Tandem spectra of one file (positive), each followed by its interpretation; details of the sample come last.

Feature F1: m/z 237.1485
big peaks, above 40% of base peak: 177.1273 [C12H17O+ (loss of C2H4O2)]
mid-size peaks, 10-40%: 237.1480 [C14H21O3+ precursor]
small peaks, below 10%: 121.0647 [C8H9O+ (loss of C6H12O2)] 79.0544 [C6H7+ (loss of C8H14O3)] 151.1117 [C10H15O+ (loss of C4H6O2)] 95.0855 [C7H11+ (loss of C7H10O3)] 191.1429 [C13H19O+ (loss of CH2O2)] 93.0698 [C7H9+ (loss of C7H12O3)] 71.0858 [C5H11+ (loss of C9H10O3)] 117.0697 [C9H9+ (loss of C5H12O3)] 95.0491 [C6H7O+ (loss of C8H14O2)] 107.0490 [C7H7O+ (loss of C7H14O2)] 67.0545 [C5H7+ (loss of C9H14O3)] 99.0803 [C6H11O+ (loss of C8H10O2)] 91.0541 [C7H7+ (loss of C7H14O3)] 81.0700 [C6H9+ (loss of C8H12O3)] 107.0855 [C8H11+ (loss of C6H10O3)] 81.0336 219.1378 [C14H19O2+ (loss of H2O)] 131.0855 [C10H11+ (loss of C4H10O3)] 109.1012 [C8H13+ (loss of C6H8O3)] 135.0803 [C9H11O+ (loss of C5H10O2)]
Which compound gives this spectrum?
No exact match. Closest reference: Dihydrojasmonic Acid, CCCCCC1C(=O)CCC1CC(=O)O ([M+H-H2O]+ 195.1380), shifted by +42.0106 (+C2H2O). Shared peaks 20, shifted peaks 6. That gives C14H21O3+. The scaffold is a hypothesis. Elutes at 298 s.

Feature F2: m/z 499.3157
big peaks, above 40% of base peak: 130.0498 [C5H8NO3+] 147.0763 [C5H11N2O3+] 129.0657 [C5H9N2O2+]
mid-size peaks, 10-40%: 84.0445 [C4H6NO+] 353.2473 [C24H33O2+ (loss of C5H10N2O3)] 83.0604 [C4H7N2+] 101.0710 [C4H9N2O+] 335.2368 [C24H31O+ (loss of C5H12N2O4)] 214.1591 [C15H20N+]
small peaks, below 10%: 299.1751 [C18H23N2O2+] 499.3117 [C29H43N2O5+ precursor] 144.0806 [C10H10N+] 81.0701 [C6H9+] 95.0854 [C7H11+] 60.0448 [C2H6NO+] 321.2180 [C18H29N2O3+ (loss of C11H14O2)] 109.1013 [C8H13+] 482.2903 [C29H40NO5+ (loss of NH3)] 370.2766 102.0548 85.0650 317.2254
Identity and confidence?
Tentative composition C29H43N2O5+. Likely class: Steroids and steroid derivatives. Estimated probability 0.56. Elutes at 300 s.

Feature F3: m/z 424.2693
big peaks, above 40% of base peak: 424.2694 [C23H38NO6+ precursor] 221.1535 [C14H21O2+] 177.1273 [C12H17O+]
mid-size peaks, 10-40%: 193.1584 [C13H21O+] 95.0854 [C7H11+] 109.1011 [C8H13+] 99.0804 [C6H11O+] 85.0284 [C4H5O2+] 121.1010 60.0812 [C3H10N+] 133.1010 107.0855 [C8H11+] 81.0699 [C6H9+] 203.1793 [C15H23+] 71.0858 [C5H11+] 119.0855 [C9H11+] 175.1479 [C13H19+] 161.1323 [C12H17+] 135.1167
small peaks, below 10%: 147.1167 [C11H15+] 204.1826 159.1168 [C12H15+]
What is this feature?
Ion formula C23H38NO6+; adduct and structure open. Likely class: Fatty Acyls. Estimated probability 0.96. Elutes at 302 s.

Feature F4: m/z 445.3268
big peaks, above 40% of base peak: 130.0497 [C5H8NO3+] 129.0657 [C5H9N2O2+] 147.0762 [C5H11N2O3+] 84.0444 [C4H6NO+]
mid-size peaks, 10-40%: 102.0548 [C4H8NO2+] 83.0604 [C4H7N2+] 101.0709 [C4H9N2O+] 95.0854 [C7H11+] 81.0700 [C6H9+] 83.0856 [C6H11+] 299.2578 [C18H35O3+ (loss of C5H10N2O3)]
small peaks, below 10%: 298.2735 [C18H36NO2+ (loss of C5H9NO4)] 97.1011 [C7H13+] 263.2368 [C18H31O+ (loss of C5H14N2O5)] 69.0701 [C5H9+] 245.2262 109.1011 [C8H13+] 57.0703 [C4H9+] 71.0858 [C5H11+] 67.0545 [C5H7+] 409.3062 [C23H41N2O4+ (loss of 2 H2O)] 281.2470 [C18H33O2+ (loss of C5H12N2O4)]
Annotation?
Likely formula C23H44N2O6 ([M+H]+, ion C23H45N2O6+). Likely class: Carboxylic acids and derivatives. Estimated probability 0.96. Elutes at 303 s.

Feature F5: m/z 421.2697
big peaks, above 40% of base peak: 130.0498 [C5H8NO3+] 129.0657 [C5H9N2O2+] 147.0762 [C5H11N2O3+] 275.2003 [C18H27O2+ (loss of C5H10N2O3)]
mid-size peaks, 10-40%: 84.0444 [C4H6NO+] 83.0604 [C4H7N2+] 151.1116 [C10H15O+] 101.0709 [C4H9N2O+] 177.1272 [C12H17O+]
small peaks, below 10%: 102.0549 [C4H8NO2+] 421.2670 [C23H37N2O5+ precursor] 81.0700 [C6H9+] 247.2056 [C17H27O+ (loss of C6H10N2O4)] 404.2425 71.0858 95.0855 [C7H11+] 99.0804 257.1896 [C18H25O+ (loss of C5H12N2O4)] 131.0854 [C10H11+] 93.0698 [C7H9+] 159.1166 [C12H15+] 133.1011
Annotation?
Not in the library, but it fragments like FA 18:3 amide of glutamine offset by +13.9793 = +O -H2. (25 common, 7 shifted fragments) So [M+H]+ of C23H36N2O5. Likely change: CH2 oxidized to a carbonyl. The formula is firmer than the structure. Elutes at 303 s.

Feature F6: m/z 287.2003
big peaks, above 40% of base peak: 97.0648 [C6H9O+ (loss of C13H18O)] 287.2003 [C19H27O2+ precursor] 109.0648 [C7H9O+ (loss of C12H18O)]
mid-size peaks, 10-40%: 227.1179
small peaks, below 10%: 269.1895 [C19H25O+ (loss of H2O)] 83.0492 [C5H7O+] 123.0803 [C8H11O+ (loss of C11H16O)] 173.1324 [C13H17+ (loss of C6H10O2)] 145.1011 [C11H13+ (loss of C8H14O2)] 211.1482 [C16H19+ (loss of C3H8O2)] 81.0701 [C6H9+] 251.1794 [C19H23+ (loss of 2 H2O)] 210.0913 133.1009 95.0853 [C7H11+ (loss of C12H16O2)] 185.1324 [C14H17+ (loss of C5H10O2)] 159.1169 [C12H15+ (loss of C7H12O2)] 79.0542 [C6H7+] 131.0854 [C10H11+ (loss of C9H16O2)] 107.0853 [C8H11+ (loss of C11H16O2)] 119.0854 [C9H11+ (loss of C10H16O2)] 147.1167 [C11H15+ (loss of C8H12O2)]
Best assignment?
4-Androstene-3,17-dione, C19H26O2, [M+H]+, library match (level 2). SMILES CC12CCC3C(CCC4=CC(=O)CCC43C)C1CCC2=O. Class: Lipids and lipid-like molecules / Steroids and steroid derivatives. Elutes at 307 s.

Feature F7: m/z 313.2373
big peaks, above 40% of base peak: 277.2161 [C18H29O2+ (loss of 2 H2O)] 95.0854 [C7H11+] 81.0700 [C6H9+] 57.0703 [C4H9+] 93.0698 [C7H9+] 109.1012 [C8H13+] 67.0546 [C5H7+] 295.2252 121.1011 69.0702 [C5H9+] 141.1272 [C9H17O+ (loss of C9H16O3)] 119.0854 [C9H11+ (loss of C9H22O4)] 71.0858 [C5H11+] 127.1117 [C8H15O+ (loss of C10H18O3)] 231.2107
mid-size peaks, 10-40%: 113.0959 [C7H13O+] 83.0855 [C6H11+] 133.1011 107.0855 [C8H11+] 79.0543 [C6H7+] 97.1011 [C7H13+] 85.1012 [C6H13+]
Identity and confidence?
Level 3: related to FA 18:3;O, with +H2O (+18.0106 Da). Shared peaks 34, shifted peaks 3. Ion formula C18H33O4+. Suggests water added: a hydrated form, or a less dehydrated ion of the same compound. Treat the relationship as a lead only. Elutes at 312 s.

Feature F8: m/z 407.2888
big peaks, above 40% of base peak: 130.0498 [C5H8NO3+] 129.0657 [C5H9N2O2+] 147.0762 [C5H11N2O3+]
mid-size peaks, 10-40%: 84.0444 [C4H6NO+] 83.0604 [C4H7N2+] 261.2212 [C18H29O+ (loss of C5H10N2O3)] 101.0709 [C4H9N2O+] 389.3180 121.1010 81.0699 [C6H9+] 93.0699 [C7H9+] 95.0855 [C7H11+] 107.0855 [C8H11+] 135.1167 243.2105 [C18H27+ (loss of C5H12N2O4)]
small peaks, below 10%: 79.0544 [C6H7+] 102.0549 [C4H8NO2+] 353.2475 109.1011 [C8H13+] 149.1324 [C11H17+] 67.0546 159.1168 [C12H15+]
Identity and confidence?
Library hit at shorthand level: FA 18:3 amide of glutamine | C23H38N2O4 | [M+H]+. Elutes at 312 s.

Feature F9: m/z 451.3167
big peaks, above 40% of base peak: 128.0705 [C6H10NO2+] 173.0919 [C7H13N2O3+] 62.0604 191.1024 [C7H15N2O4+]
mid-size peaks, 10-40%: 174.0760 [C7H12NO4+] 130.0498 127.0865 84.0444
small peaks, below 10%: 433.3102 155.0813 [C7H11N2O2+] 93.0699 [C7H9+] 261.2210 95.0855 [C7H11+] 121.1011 81.0699 [C6H9+] 107.0855 [C8H11+] 79.0543 [C6H7+] 67.0545 [C5H7+] 243.2106 135.1167 109.1012 [C8H13+] 83.0857
Identity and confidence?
Level 3: related to FA 18:3 amide of lysine, with +CO2 (+43.9898 Da). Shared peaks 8, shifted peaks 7. So [M+H]+ of C25H42N2O5. The formula is firmer than the structure. Elutes at 315 s.

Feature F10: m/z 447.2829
big peaks, above 40% of base peak: 429.2718 [C23H38N2NaO4+ (loss of H2O)]
mid-size peaks, 10-40%: 447.2797 [C23H40N2NaO5+ precursor] 151.0477 [C5H8N2NaO2+] 169.0583 [C5H10N2NaO3+] 152.0317 [C5H7NNaO3+]
small peaks, below 10%: 412.2454 123.0528 [C4H8N2NaO+] 148.0603 [C5H10NO4+] 130.0499 [C5H8NO3+] 84.0445 102.0549 282.2198 430.2740 124.0369 300.2290 187.1077 384.2513 67.0546 83.0857 95.0855 81.0699 149.0639
Which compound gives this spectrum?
Likely formula C23H40N2O5 ([M+Na]+, ion C23H40N2NaO5+). Likely class: Carboxylic acids and derivatives. Estimated probability 0.95. Elutes at 315 s.

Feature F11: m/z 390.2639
big peaks, above 40% of base peak: 130.0498 [C5H8NO3+] 102.0549 [C4H8NO2+] 177.1510 [C12H19N+•] 84.0445 [C4H6NO+]
mid-size peaks, 10-40%: 261.2213 [C18H29O+ (loss of C5H7NO3)] 81.0700 [C6H9+] 95.0855 [C7H11+] 218.1905 [C15H24N+ (loss of C8H12O4)] 93.0698 [C7H9+] 204.1746 [C14H22N+ (loss of C9H14O4)] 243.2105 [C18H27+ (loss of C5H9NO4)] 121.1012 135.1166 327.2314 [C22H31O2+ (loss of CH5NO2)] 107.0855 [C8H11+] 372.2908 67.0546 [C5H7+] 344.2582 [C22H34NO2+ (loss of CH2O2)] 109.1011 [C8H13+] 149.1323 [C11H17+]
small peaks, below 10%: 316.2637 [C21H34NO+ (loss of C2H2O3)] 131.0856 [C10H11+]
Identity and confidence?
Ion formula C23H36NO4+; adduct and structure open. Likely class: Carboxylic acids and derivatives. Estimated probability 0.99. Elutes at 319 s.

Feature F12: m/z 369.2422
big peaks, above 40% of base peak: 157.1012 [C12H13+] 351.2308 [C24H31O2+ (loss of H2O)]
mid-size peaks, 10-40%: 369.2467 277.2158 333.2212 [C24H29O+ (loss of 2 H2O)] 107.0855 [C8H11+] 95.0855 [C7H11+] 81.0700 [C6H9+] 109.1012 [C8H13+] 121.1012 67.0546 [C5H7+] 93.0699 [C7H9+] 119.0855 [C9H11+] 323.2367 [C23H31O+ (loss of CH2O2)] 159.1168 [C12H15+] 151.1117 [C10H15O+] 281.1903 83.0856 [C6H11+] 145.1012 [C11H13+] 133.1012 105.0699 [C8H9+]
small peaks, below 10%: 135.1167
What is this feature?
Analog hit: FA 18:2;O3 | [M+H-2H2O]+ | delta +76.0313 | +C6H4. 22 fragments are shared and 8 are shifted. That gives C24H33O3+. The link is tentative. Elutes at 320 s.

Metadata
Source given for the study: environmental samples
MS platform: Q Exactive
Method: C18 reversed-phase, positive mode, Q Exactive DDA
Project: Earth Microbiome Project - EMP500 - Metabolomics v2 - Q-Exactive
